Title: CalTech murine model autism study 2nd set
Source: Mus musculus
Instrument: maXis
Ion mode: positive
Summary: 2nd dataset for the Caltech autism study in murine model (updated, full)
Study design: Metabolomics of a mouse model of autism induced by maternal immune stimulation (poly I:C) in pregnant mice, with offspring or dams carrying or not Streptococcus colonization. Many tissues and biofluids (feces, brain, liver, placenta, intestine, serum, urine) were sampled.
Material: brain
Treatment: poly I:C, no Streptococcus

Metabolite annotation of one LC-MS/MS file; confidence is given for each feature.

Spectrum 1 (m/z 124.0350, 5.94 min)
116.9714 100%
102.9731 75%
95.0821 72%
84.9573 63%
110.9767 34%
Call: No annotation.

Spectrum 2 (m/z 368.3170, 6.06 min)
86.0593 100% <C4H8NO+>
368.3175 63% <precursor>
104.0713 19% <C4H10NO2+>
109.0973 9%
287.1589 9%
366.0853 9%
339.1635 8%
261.0193 8%
105.0765 8%
128.1064 8% <C7H14NO+>
324.9399 8%
339.0076 8%
345.7580 8%
81.0701 7% <C6H9+>
186.9851 7%
366.3014 7%
232.9731 7%
347.7494 7%
Call: C22H42NO3+; most likely C22H41NO3 as [M+H]+. No structure assigned. Estimated probability 0.97.

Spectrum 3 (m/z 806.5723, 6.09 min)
184.0747 100% <C5H15NO4P+>
806.5723 63%
125.0036 7%
264.2724 6%
623.5107 5%
185.0770 4%
710.5969 4%
715.3034 4%
605.5952 3%
713.1063 3%
325.9549 3%
584.7056 2%
477.2344 2%
579.3095 2%
352.6880 2%
443.2414 2%
590.1404 2%
276.1078 2%
Call: Level 3: PC 38:6 | C46H80NO8P | [M+H]+.

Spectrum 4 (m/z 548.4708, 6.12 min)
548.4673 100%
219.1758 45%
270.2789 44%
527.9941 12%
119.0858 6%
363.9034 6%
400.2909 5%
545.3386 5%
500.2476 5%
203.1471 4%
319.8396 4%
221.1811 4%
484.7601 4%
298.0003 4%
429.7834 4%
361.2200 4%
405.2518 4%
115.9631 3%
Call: Unassigned.

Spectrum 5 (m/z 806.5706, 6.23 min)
184.0741 100% <C5H15NO4P+>
806.5710 27% <precursor>
204.0812 2%
185.0758 2%
256.1627 2%
623.5004 2%
749.4994 2%
480.2609 2%
180.8943 2%
562.9810 2%
550.3228 2%
727.3044 1%
183.0989 1%
197.1662 1%
805.0289 1%
519.2529 1%
203.1816 1%
685.4915 1%
Call: phosphatidylcholine; PC 38:6; C46H80NO8P; [M+H]+.

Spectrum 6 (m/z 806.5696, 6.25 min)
184.0747 100% <C5H15NO4P+>
806.5638 38% <precursor>
623.5024 6%
185.0762 5%
124.9982 4%
264.2719 4%
552.2344 4%
710.5989 3%
140.0737 3%
803.3814 3%
327.2794 3%
603.5338 3%
480.3174 2%
625.5283 2%
694.3185 2%
186.0727 2%
392.8558 2%
117.0727 2%
Call: Lipid: PC 38:6 (C46H80NO8P, [M+H]+).

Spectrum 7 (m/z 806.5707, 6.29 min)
184.0743 100% <C5H15NO4P+>
806.5660 47% <precursor>
125.0041 4%
185.0771 4%
86.0975 4%
264.2773 3%
642.2554 3%
804.6196 2%
537.9283 2%
316.0843 2%
624.5472 2%
563.4827 2%
790.2031 2%
793.9290 2%
204.0887 2%
456.4898 2%
712.3499 2%
204.9742 2%
Call: [M+H]+ of PC 38:6, C46H80NO8P (rule-based lipid annotation).

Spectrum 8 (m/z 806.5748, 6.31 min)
184.0745 100% <C5H15NO4P+>
806.5793 30% <precursor>
185.0783 10%
478.3279 3%
125.0021 3%
710.5849 3%
623.5106 3%
734.2894 3%
625.5161 3%
265.2726 2%
86.0991 2%
98.9860 2%
186.0802 2%
207.9991 2%
264.2686 2%
627.5305 2%
409.8844 2%
74.9727 2%
Call: Lipid: PC 38:6 (C46H80NO8P, [M+H]+). Sum composition; the individual chains are not resolved.

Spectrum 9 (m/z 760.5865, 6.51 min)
184.0746 100% <C5H15NO4P+>
760.5875 65% <precursor>
185.0777 6%
124.9988 3%
577.5286 1%
Call: C42H83NO8P+; most likely C42H82NO8P as [M+H]+. No structure assigned. Estimated probability 0.96.

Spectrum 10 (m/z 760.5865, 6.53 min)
184.0746 100% <C5H15NO4P+>
760.5858 73% <precursor>
185.0777 5%
125.0004 3%
577.5223 1%
86.0961 1%
367.1966 1%
Call: [M+H]+ of PC 34:1, C42H82NO8P (rule-based lipid annotation).

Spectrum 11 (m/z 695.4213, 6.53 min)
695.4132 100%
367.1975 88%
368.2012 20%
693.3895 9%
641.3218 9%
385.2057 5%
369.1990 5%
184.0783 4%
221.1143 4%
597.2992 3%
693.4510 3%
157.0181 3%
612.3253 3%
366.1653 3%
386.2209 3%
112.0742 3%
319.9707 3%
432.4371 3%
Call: Unknown.

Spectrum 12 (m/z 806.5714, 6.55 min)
184.0742 100% <C5H15NO4P+>
806.5683 26% <precursor>
125.0020 9%
185.0752 8%
264.2683 5% <C18H34N+>
804.5420 3%
623.5001 3%
282.2787 3%
625.5368 2%
710.5864 2%
166.0619 2%
548.7107 2%
474.1432 2%
126.0523 2%
423.2069 2%
788.3590 2%
121.0998 2%
186.0743 2%
Call: PC 38:6, C46H80NO8P, [M+H]+; phosphatidylcholine by its class-specific fragments.
